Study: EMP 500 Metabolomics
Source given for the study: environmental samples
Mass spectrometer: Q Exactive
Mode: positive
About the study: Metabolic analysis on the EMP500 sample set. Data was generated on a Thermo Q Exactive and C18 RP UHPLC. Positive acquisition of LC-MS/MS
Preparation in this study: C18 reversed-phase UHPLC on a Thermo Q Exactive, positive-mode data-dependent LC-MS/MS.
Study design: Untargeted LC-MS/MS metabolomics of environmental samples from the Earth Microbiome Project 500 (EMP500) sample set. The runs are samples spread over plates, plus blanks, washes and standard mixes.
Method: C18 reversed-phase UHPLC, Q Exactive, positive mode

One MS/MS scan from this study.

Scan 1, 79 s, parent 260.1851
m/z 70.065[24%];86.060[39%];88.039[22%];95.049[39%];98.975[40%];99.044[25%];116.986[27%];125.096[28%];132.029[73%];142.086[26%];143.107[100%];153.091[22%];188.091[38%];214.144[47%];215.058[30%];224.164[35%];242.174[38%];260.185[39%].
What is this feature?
Composition C13H26NO4+; not identified further. Estimated probability 0.93.
Assigned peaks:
- 260.185 precursor
- 242.174 C13H24NO3+ (loss of H2O)
- 224.164 C13H22NO2+ (loss of 2 H2O)
- 214.144 C11H20NO3+ (loss of C2H6O)
- 188.091 C8H14NO4+ (loss of C5H12)
- 143.107 C8H15O2+
- 125.096 C8H13O+
- 99.044 C5H7O2+
- 95.049 C6H7O+
